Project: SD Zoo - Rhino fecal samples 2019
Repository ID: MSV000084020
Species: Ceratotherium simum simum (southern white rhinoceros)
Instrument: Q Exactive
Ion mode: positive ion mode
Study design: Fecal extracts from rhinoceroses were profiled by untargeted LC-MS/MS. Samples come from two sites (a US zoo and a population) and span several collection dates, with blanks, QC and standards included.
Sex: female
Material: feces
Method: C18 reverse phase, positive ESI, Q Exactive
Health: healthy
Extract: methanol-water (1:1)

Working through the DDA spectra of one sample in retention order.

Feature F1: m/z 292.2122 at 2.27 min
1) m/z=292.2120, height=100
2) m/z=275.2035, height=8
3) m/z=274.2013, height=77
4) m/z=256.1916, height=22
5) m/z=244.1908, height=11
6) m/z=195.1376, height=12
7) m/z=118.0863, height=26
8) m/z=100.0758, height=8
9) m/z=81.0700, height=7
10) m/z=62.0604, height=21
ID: C14H30NO5+ fits the precursor and fragments; [M+H]+ of C14H29NO5. Structure not assigned.
Annotated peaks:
62.0604 C2H8NO+
81.0700 C6H9+
100.0758 C5H10NO+
118.0863 C5H12NO2+
195.1376 C12H19O2+
244.1908 C13H26NO3+
256.1916 C14H26NO3+
274.2013 C14H28NO4+
292.2120 C14H30NO5+ precursor

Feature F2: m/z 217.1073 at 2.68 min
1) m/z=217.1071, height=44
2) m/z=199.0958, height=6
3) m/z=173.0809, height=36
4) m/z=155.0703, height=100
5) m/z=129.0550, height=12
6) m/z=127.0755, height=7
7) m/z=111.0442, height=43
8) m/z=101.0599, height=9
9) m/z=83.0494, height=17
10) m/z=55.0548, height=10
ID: The ion is C10H17O5+.
Annotated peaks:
55.0548 C4H7+
83.0494 C5H7O+
101.0599 C5H9O2+
111.0442 C6H7O2+
127.0755 C7H11O2+
129.0550 C6H9O3+
155.0703 C8H11O3+
173.0809 C8H13O4+
199.0958 C10H15O4+
217.1071 C10H17O5+ precursor

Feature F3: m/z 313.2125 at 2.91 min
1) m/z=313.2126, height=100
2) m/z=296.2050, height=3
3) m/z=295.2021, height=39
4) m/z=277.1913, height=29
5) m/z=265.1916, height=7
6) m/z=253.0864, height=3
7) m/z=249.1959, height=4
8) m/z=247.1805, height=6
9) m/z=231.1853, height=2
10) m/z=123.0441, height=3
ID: Likely formula C16H28N2O4 ([M+H]+, ion C16H29N2O4+).
Annotated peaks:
123.0441 C7H7O2+
231.1853 C15H23N2+
247.1805 C15H23N2O+
249.1959 C15H25N2O+
265.1916 C15H25N2O2+
277.1913 C16H25N2O2+
295.2021 C16H27N2O3+
313.2126 C16H29N2O4+ precursor
Ranked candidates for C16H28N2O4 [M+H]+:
CCCCCCCCc1cn2c(n1)C(O)C(O)C(O)C2CO 0.18
3-[3,5,6-tris(3-hydroxypropyl)pyrazin-2-yl]propan-1-ol, OCCCc1nc(CCCO)c(CCCO)nc1CCCO 0.08
3-[3,5,6-tris(3-hydroxypropyl)pyridazin-4-yl]propan-1-ol, OCCCc1nnc(CCCO)c(CCCO)c1CCCO 0.04
not listed 0.70

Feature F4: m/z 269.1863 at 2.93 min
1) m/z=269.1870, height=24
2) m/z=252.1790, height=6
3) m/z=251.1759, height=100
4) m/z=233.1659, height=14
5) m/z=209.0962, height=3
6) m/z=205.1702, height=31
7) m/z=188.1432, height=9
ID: The ion is C14H25N2O3+.
Annotated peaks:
188.1432 C13H18N+
205.1702 C13H21N2+
233.1659 C14H21N2O+
251.1759 C14H23N2O2+
269.1870 C14H25N2O3+ precursor

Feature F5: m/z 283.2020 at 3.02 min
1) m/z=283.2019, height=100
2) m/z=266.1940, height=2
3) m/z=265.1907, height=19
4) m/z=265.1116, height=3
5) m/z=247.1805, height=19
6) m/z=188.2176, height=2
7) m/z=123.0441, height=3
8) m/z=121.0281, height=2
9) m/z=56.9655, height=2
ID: Ion formula probably C15H27N2O3+.
Annotated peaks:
121.0281 C7H5O2+
123.0441 C7H7O2+
247.1805 C15H23N2O+
265.1907 C15H25N2O2+
283.2019 C15H27N2O3+ precursor

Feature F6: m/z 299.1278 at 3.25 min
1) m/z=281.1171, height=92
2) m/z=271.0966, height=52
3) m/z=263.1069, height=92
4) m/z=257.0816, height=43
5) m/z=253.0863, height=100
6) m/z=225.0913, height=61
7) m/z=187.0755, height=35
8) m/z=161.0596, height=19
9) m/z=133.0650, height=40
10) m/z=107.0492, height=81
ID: The ion is C18H19O4+. Class: Furanoid lignans.
Annotated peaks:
107.0492 C7H7O+
133.0650 C9H9O+
161.0596 C10H9O2+
187.0755 C12H11O2+
225.0913 C15H13O2+
253.0863 C16H13O3+
257.0816 C15H13O4+
263.1069 C18H15O2+
271.0966 C16H15O4+
281.1171 C18H17O3+

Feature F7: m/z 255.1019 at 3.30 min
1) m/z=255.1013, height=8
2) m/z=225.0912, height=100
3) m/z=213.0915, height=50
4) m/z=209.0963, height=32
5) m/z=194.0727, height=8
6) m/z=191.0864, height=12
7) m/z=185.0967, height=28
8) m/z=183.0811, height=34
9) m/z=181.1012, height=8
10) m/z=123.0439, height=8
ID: Likely formula C16H14O3 ([M+H]+, ion C16H15O3+).
Annotated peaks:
123.0439 C7H7O2+
181.1012 C14H13+
183.0811 C13H11O+
185.0967 C13H13O+
191.0864 C15H11+
209.0963 C15H13O+
213.0915 C14H13O2+
225.0912 C15H13O2+
255.1013 C16H15O3+ precursor

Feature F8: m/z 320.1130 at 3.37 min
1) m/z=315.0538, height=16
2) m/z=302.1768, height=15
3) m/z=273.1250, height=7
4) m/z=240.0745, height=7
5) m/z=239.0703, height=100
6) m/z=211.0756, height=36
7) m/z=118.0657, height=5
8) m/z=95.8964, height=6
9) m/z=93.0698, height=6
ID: Likely formula C16H14O6 ([M+NH4]+, ion C16H18NO6+).
Annotated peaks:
93.0698 C7H9+
211.0756 C14H11O2+
239.0703 C15H11O3+

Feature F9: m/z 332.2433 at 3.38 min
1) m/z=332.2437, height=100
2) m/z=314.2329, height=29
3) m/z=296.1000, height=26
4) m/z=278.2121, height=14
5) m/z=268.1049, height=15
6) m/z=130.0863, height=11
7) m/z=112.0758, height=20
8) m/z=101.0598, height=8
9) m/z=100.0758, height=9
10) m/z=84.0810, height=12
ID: Likely formula C17H33NO5 ([M+H]+, ion C17H34NO5+). Class: Fatty Acyls.
Annotated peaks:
84.0810 C5H10N+
100.0758 C5H10NO+
101.0598 C5H9O2+
112.0758 C6H10NO+
130.0863 C6H12NO2+
278.2121 C17H28NO2+
314.2329 C17H32NO4+
332.2437 C17H34NO5+ precursor
Ranked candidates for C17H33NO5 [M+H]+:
O=C(O)CCCCCCCCCC(O)CNCCCCC(=O)O (in silico) 0.11
not listed 0.89

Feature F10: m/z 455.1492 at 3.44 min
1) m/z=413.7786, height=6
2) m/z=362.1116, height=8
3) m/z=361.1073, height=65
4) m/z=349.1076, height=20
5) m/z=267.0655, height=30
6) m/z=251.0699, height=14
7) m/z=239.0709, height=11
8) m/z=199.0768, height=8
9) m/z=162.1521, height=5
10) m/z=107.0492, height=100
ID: Likely formula C28H22O6 ([M+H]+, ion C28H23O6+).
Annotated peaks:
107.0492 C7H7O+
239.0709 C15H11O3+
251.0699 C16H11O3+
267.0655 C16H11O4+
349.1076 C21H17O5+
361.1073 C22H17O5+
Ranked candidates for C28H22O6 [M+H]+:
Ampelopsin F, Oc1ccc(C2c3c(O)cc(O)cc3C3c4c(O)cc(O)cc4C2C3c2ccc(O)cc2)cc1 0.36
Oc1ccc(CC2=C(c3cc(O)cc(O)c3)C(c3ccc(O)cc3)c3c(O)cc(O)cc32)cc1 0.19
Pallidol, Oc1ccc(C2c3c(O)cc(O)cc3C3C(c4ccc(O)cc4)c4c(O)cc(O)cc4C23)cc1 0.17
Ampelopsin D, Oc1ccc(C=C2c3cc(O)cc(O)c3C(c3cc(O)cc(O)c3)C2c2ccc(O)cc2)cc1 0.05
Oc1ccc(C2c3cc(O)cc(O)c3C3C(c4ccc(O)cc4)c4cc(O)cc(O)c4C23)cc1 0.03
not listed 0.20

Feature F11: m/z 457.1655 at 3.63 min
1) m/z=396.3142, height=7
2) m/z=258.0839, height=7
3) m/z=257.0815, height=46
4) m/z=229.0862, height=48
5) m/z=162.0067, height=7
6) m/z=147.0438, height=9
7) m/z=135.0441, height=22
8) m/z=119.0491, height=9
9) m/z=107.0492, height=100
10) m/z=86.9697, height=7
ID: Likely formula C28H24O6 ([M+H]+, ion C28H25O6+).
Annotated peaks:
107.0492 C7H7O+
119.0491 C8H7O+
135.0441 C8H7O2+
147.0438 C9H7O2+
229.0862 C14H13O3+
257.0815 C15H13O4+

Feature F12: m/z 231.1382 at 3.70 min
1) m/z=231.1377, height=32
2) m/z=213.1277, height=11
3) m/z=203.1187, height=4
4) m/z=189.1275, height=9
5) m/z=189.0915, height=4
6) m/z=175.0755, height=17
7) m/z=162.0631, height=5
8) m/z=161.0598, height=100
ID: The ion is C15H19O2+.
Annotated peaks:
161.0598 C10H9O2+
175.0755 C11H11O2+
189.0915 C12H13O2+
189.1275 C13H17O+
213.1277 C15H17O+
231.1377 C15H19O2+ precursor

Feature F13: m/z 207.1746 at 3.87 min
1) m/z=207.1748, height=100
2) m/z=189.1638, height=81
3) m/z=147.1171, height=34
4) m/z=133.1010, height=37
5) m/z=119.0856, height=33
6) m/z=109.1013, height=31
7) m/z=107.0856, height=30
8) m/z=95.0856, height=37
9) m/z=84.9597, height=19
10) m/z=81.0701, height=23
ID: The ion is C14H23O+.
Annotated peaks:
81.0701 C6H9+
95.0856 C7H11+
107.0856 C8H11+
109.1013 C8H13+
119.0856 C9H11+
133.1010 C10H13+
147.1171 C11H15+
189.1638 C14H21+
207.1748 C14H23O+ precursor

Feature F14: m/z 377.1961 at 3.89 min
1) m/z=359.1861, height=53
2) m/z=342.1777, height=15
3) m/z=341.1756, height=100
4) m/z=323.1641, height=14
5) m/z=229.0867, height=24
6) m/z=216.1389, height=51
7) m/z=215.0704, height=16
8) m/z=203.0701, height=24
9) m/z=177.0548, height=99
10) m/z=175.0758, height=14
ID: The ion is C21H29O6+.
Annotated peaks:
175.0758 C11H11O2+
177.0548 C10H9O3+
203.0701 C12H11O3+
215.0704 C13H11O3+
229.0867 C14H13O3+
323.1641 C21H23O3+
341.1756 C21H25O4+
359.1861 C21H27O5+

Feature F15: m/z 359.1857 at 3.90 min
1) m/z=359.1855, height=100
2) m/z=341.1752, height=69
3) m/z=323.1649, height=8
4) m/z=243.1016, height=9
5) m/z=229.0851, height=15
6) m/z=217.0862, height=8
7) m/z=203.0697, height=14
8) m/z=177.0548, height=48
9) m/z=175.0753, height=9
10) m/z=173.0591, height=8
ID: The ion is C21H27O5+.
Annotated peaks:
173.0591 C11H9O2+
175.0753 C11H11O2+
177.0548 C10H9O3+
203.0697 C12H11O3+
217.0862 C13H13O3+
243.1016 C15H15O3+
323.1649 C21H23O3+
341.1752 C21H25O4+
359.1855 C21H27O5+ precursor

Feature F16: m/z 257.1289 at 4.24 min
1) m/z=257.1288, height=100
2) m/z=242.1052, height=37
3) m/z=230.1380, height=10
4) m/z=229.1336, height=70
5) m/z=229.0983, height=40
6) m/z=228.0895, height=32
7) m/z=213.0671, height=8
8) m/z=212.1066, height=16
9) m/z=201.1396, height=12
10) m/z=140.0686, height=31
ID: The ion is C15H17N2O2+.
Annotated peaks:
201.1396 C13H17N2+
212.1066 C14H14NO+
213.0671 C12H9N2O2+
228.0895 C13H12N2O2+•
229.0983 C13H13N2O2+
229.1336 C14H17N2O+
242.1052 C14H14N2O2+•
257.1288 C15H17N2O2+ precursor

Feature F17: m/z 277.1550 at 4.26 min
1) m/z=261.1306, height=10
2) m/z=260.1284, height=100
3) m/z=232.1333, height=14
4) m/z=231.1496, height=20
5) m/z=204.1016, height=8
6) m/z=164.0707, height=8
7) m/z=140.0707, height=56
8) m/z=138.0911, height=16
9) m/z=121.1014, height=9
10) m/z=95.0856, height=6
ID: The ion is C15H21N2O3+.
Annotated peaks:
95.0856 C7H11+
121.1014 C9H13+
138.0911 C8H12NO+
140.0707 C7H10NO2+
164.0707 C9H10NO2+
204.1016 C12H14NO2+
231.1496 C14H19N2O+
232.1333 C14H18NO2+
260.1284 C15H18NO3+

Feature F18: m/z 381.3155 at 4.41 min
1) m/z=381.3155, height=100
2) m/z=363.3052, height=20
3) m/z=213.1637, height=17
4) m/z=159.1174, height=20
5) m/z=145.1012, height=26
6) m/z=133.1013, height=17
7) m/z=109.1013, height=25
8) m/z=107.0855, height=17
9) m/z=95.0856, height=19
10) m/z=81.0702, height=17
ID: The ion is C27H41O+. Class: Steroids and steroid derivatives.
Annotated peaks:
81.0702 C6H9+
95.0856 C7H11+
107.0855 C8H11+
109.1013 C8H13+
133.1013 C10H13+
145.1012 C11H13+
159.1174 C12H15+
213.1637 C16H21+
363.3052 C27H39+
381.3155 C27H41O+ precursor

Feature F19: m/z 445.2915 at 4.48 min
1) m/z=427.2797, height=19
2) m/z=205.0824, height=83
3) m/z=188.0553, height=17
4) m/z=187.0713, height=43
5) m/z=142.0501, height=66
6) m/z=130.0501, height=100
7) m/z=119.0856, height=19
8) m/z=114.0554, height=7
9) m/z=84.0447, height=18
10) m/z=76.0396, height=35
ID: Likely formula C22H40N2O7 ([M+H]+, ion C22H41N2O7+). Class: Carboxylic acids and derivatives.
Annotated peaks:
76.0396 C2H6NO2+
84.0447 C4H6NO+
114.0554 C5H8NO2+
119.0856 C9H11+
130.0501 C5H8NO3+
142.0501 C6H8NO3+
187.0713 C7H11N2O4+
188.0553 C7H10NO5+
205.0824 C7H13N2O5+
427.2797 C22H39N2O6+

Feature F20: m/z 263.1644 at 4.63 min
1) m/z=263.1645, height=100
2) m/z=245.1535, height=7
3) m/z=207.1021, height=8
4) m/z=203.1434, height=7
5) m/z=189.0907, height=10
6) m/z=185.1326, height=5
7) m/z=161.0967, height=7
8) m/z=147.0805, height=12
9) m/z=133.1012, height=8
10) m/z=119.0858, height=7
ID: The ion is C16H23O3+.
Annotated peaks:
119.0858 C9H11+
133.1012 C10H13+
147.0805 C10H11O+
161.0967 C11H13O+
185.1326 C14H17+
189.0907 C12H13O2+
203.1434 C14H19O+
207.1021 C12H15O3+
245.1535 C16H21O2+
263.1645 C16H23O3+ precursor

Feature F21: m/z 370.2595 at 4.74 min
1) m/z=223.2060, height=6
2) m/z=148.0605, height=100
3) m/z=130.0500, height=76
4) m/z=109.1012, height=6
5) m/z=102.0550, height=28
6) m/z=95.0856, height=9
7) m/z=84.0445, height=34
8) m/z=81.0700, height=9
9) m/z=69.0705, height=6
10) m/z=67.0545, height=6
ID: Likely formula C20H35NO5 ([M+H]+, ion C20H36NO5+). Class: Carboxylic acids and derivatives.
Annotated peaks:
67.0545 C5H7+
69.0705 C5H9+
81.0700 C6H9+
84.0445 C4H6NO+
95.0856 C7H11+
102.0550 C4H8NO2+
109.1012 C8H13+
130.0500 C5H8NO3+
148.0605 C5H10NO4+
223.2060 C15H27O+

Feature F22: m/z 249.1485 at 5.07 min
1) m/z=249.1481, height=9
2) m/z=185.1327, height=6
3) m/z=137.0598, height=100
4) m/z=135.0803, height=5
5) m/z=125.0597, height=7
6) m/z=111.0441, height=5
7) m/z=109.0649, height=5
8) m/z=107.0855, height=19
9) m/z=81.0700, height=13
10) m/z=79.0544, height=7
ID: The ion is C15H21O3+.
Annotated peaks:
79.0544 C6H7+
81.0700 C6H9+
107.0855 C8H11+
109.0649 C7H9O+
111.0441 C6H7O2+
125.0597 C7H9O2+
135.0803 C9H11O+
137.0598 C8H9O2+
185.1327 C14H17+
249.1481 C15H21O3+ precursor

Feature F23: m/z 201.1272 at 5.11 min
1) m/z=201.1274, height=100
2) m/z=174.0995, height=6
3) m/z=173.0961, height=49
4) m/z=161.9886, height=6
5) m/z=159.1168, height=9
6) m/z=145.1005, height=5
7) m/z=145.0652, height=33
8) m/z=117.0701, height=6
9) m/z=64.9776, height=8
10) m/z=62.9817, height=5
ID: The ion is C14H17O+.
Annotated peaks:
117.0701 C9H9+
145.0652 C10H9O+
145.1005 C11H13+
159.1168 C12H15+
173.0961 C12H13O+
201.1274 C14H17O+ precursor
Ranked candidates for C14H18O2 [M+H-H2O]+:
3-(4-ethoxyphenyl)cyclohex-2-en-1-ol, CCOc1ccc(C2=CC(O)CCC2)cc1 0.09
cyclopenten-1-yl-(4-ethoxyphenyl)methanol, CCOc1ccc(C(O)C2=CCCC2)cc1 0.05
6-(4-ethoxyphenyl)bicyclo[3.1.0]hexan-6-ol, CCOc1ccc(C2(O)C3CCCC32)cc1 0.03
1-(4-ethoxyphenyl)cyclohex-2-en-1-ol, CCOc1ccc(C2(O)C=CCCC2)cc1 0.03
not listed 0.80

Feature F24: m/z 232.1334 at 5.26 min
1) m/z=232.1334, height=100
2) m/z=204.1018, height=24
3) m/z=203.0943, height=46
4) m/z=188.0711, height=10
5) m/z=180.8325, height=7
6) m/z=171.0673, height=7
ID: Likely formula C14H17NO2 ([M+H]+, ion C14H18NO2+).
Annotated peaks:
171.0673 C11H9NO+•
188.0711 C11H10NO2+
203.0943 C12H13NO2+•
204.1018 C12H14NO2+
232.1334 C14H18NO2+ precursor
Ranked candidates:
7-Diethylamino-4-methylcoumarin, CCN(CC)c1ccc2c(C)cc(=O)oc2c1 as [M+H]+ 0.41
CCCN1CCOC2c3cc(O)ccc3OCC21 as [M+H-H2O]+ 0.23
not listed 0.36

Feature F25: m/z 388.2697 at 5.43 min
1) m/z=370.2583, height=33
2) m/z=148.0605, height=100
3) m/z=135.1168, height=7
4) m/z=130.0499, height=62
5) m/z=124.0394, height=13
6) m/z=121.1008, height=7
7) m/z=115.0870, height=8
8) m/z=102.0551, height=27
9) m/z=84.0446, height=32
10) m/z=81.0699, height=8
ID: Likely formula C20H37NO6 ([M+H]+, ion C20H38NO6+). Class: Carboxylic acids and derivatives.
Annotated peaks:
81.0699 C6H9+
84.0446 C4H6NO+
102.0551 C4H8NO2+
121.1008 C9H13+
124.0394 C6H6NO2+
130.0499 C5H8NO3+
135.1168 C10H15+
148.0605 C5H10NO4+
370.2583 C20H36NO5+

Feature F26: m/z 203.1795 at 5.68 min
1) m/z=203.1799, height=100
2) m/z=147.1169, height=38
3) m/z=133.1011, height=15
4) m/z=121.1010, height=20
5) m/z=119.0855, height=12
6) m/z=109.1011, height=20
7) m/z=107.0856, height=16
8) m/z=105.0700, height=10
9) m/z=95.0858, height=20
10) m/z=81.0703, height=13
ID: The ion is C15H23+.
Annotated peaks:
81.0703 C6H9+
95.0858 C7H11+
105.0700 C8H9+
107.0856 C8H11+
109.1011 C8H13+
119.0855 C9H11+
121.1010 C9H13+
133.1011 C10H13+
147.1169 C11H15+
203.1799 C15H23+ precursor

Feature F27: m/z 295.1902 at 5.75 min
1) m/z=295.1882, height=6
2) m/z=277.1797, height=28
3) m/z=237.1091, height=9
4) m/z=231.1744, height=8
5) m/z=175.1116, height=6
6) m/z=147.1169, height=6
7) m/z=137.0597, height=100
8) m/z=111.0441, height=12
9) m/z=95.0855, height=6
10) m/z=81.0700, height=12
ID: The ion is C17H27O4+.
Annotated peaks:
81.0700 C6H9+
95.0855 C7H11+
111.0441 C6H7O2+
137.0597 C8H9O2+
147.1169 C11H15+
175.1116 C12H15O+
231.1744 C16H23O+
277.1797 C17H25O3+
295.1882 C17H27O4+ precursor

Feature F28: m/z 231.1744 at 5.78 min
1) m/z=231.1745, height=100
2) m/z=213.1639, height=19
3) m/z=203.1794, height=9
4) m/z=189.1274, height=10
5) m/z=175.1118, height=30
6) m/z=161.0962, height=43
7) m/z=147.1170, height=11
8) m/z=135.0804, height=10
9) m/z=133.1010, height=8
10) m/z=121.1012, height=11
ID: The ion is C16H23O+.
Annotated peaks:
121.1012 C9H13+
133.1010 C10H13+
135.0804 C9H11O+
147.1170 C11H15+
161.0962 C11H13O+
175.1118 C12H15O+
189.1274 C13H17O+
203.1794 C15H23+
213.1639 C16H21+
231.1745 C16H23O+ precursor

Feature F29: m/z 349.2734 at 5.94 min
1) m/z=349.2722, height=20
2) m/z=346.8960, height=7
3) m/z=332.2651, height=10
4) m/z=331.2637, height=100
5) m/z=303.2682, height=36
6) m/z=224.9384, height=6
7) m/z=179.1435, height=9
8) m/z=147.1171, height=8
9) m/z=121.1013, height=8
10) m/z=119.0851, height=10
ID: The ion is C22H37O3+.
Annotated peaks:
119.0851 C9H11+
121.1013 C9H13+
147.1171 C11H15+
179.1435 C12H19O+
303.2682 C21H35O+
331.2637 C22H35O2+
349.2722 C22H37O3+ precursor
Ranked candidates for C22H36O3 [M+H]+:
12,15-Epoxy-13,14-dimethyleicosa-10,12,14-trienoic acid, CCCCCc1oc(C=CCCCCCCCCC(=O)O)c(C)c1C 0.16
10-(4-octylfuran-3-yl)dec-8-enoic acid, CCCCCCCCc1cocc1CC=CCCCCCCC(=O)O 0.05
CC=CCCCC=CC1CCC(=O)C1CCCCCC(C)(C)C(=O)O 0.05
20-(oxiren-2-yl)icosa-17,19-dienoic acid, O=C(O)CCCCCCCCCCCCCCCC=CC=CC1=CO1 0.04
CCCCCC=CCC=CC=C(O)C1CC1CCCCCCC(=O)O 0.04
not listed 0.66

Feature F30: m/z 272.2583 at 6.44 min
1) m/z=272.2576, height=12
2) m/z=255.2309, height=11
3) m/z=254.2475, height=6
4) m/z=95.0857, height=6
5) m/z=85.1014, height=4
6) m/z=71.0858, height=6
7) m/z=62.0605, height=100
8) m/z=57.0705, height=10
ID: C16H33NO2, seen as [M+H]+. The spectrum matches Myristoyl Ethanolamide, CCCCCCCCCCCCCC(=O)NCCO (MSI level 2). Branching and double-bond position are not determined by this spectrum. Belongs to Organonitrogen compounds.
Annotated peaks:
57.0705 C4H9+
62.0605 C2H8NO+
71.0858 C5H11+
85.1014 C6H13+
95.0857 C7H11+
254.2475 C16H32NO+
272.2576 C16H34NO2+ precursor

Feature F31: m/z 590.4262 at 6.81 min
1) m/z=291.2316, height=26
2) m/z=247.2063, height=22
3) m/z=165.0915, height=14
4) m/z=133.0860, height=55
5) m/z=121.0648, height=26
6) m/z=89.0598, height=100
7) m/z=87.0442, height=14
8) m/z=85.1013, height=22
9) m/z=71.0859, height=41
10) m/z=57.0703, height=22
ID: Likely formula C31H56O9 ([M+NH4]+, ion C31H60NO9+). Class: Phenol ethers.
Annotated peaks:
57.0703 C4H9+
71.0859 C5H11+
85.1013 C6H13+
87.0442 C4H7O2+
121.0648 C8H9O+
165.0915 C10H13O2+
247.2063 C17H27O+
291.2316 C19H31O2+
Ranked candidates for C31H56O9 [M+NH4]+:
CCCCCCCCCc1ccc(OCCOCCOCCOCCOCCOCCOCCOCCO)cc1 0.42
CCCCCCC(C)(C)c1ccc(OCCOCCOCCOCCOCCOCCOCCOCCO)cc1 0.07
CCC(C)CCC(CC)c1ccc(OCCOCCOCCOCCOCCOCCOCCOCCO)cc1 0.03
not listed 0.48

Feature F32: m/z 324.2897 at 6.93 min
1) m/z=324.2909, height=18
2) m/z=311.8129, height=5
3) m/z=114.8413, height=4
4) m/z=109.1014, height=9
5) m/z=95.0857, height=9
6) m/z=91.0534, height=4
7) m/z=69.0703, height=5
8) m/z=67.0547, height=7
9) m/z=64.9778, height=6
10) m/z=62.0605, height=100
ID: [M+H]+ of NAE 18:2, C20H37NO2 (rule-based lipid annotation).
Annotated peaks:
62.0605 C2H8NO+
67.0547 C5H7+
69.0703 C5H9+
91.0534 C7H7+
95.0857 C7H11+
109.1014 C8H13+
324.2909 C20H38NO2+ precursor

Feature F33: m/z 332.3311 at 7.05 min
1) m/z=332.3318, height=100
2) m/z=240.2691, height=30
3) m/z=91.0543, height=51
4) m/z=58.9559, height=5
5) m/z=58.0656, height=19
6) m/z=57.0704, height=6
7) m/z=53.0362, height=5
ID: The ion is C23H42N+. Class: Benzene and substituted derivatives.
Annotated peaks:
57.0704 C4H9+
58.0656 C3H8N+
91.0543 C7H7+
240.2691 C16H34N+
332.3318 C23H42N+ precursor

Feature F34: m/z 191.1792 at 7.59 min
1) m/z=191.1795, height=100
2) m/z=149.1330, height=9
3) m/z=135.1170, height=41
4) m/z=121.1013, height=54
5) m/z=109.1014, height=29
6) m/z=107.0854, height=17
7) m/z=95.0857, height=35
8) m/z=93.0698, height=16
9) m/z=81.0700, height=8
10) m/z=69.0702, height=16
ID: The ion is C14H23+.
Annotated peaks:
69.0702 C5H9+
81.0700 C6H9+
93.0698 C7H9+
95.0857 C7H11+
107.0854 C8H11+
109.1014 C8H13+
121.1013 C9H13+
135.1170 C10H15+
149.1330 C11H17+
191.1795 C14H23+ precursor

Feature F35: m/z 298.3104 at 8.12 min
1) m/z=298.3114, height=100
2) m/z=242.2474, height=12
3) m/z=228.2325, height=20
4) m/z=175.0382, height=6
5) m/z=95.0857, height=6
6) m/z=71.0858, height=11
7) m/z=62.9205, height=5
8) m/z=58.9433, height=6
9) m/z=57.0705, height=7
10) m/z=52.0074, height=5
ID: Likely formula C19H39NO ([M+H]+, ion C19H40NO+).
Annotated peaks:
57.0705 C4H9+
71.0858 C5H11+
95.0857 C7H11+
228.2325 C14H30NO+
242.2474 C15H32NO+
298.3114 C19H40NO+ precursor

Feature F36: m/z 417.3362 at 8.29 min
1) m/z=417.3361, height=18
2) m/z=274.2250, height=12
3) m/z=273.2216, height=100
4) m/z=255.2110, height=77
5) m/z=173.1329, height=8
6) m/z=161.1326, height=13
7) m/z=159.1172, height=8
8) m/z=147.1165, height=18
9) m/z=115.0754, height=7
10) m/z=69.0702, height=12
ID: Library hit: Tigogenin; C27H44O3; [M+H]+; CC1CCC2(OC1)OC1CC3C4CCC5CC(O)CCC5(C)C4CCC3(C)C1C2C. Class: Lipids and lipid-like molecules / Prenol lipids.
Annotated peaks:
69.0702 C5H9+
115.0754 C6H11O2+
147.1165 C11H15+
159.1172 C12H15+
161.1326 C12H17+
173.1329 C13H17+
255.2110 C19H27+
273.2216 C19H29O+
417.3361 C27H45O3+ precursor
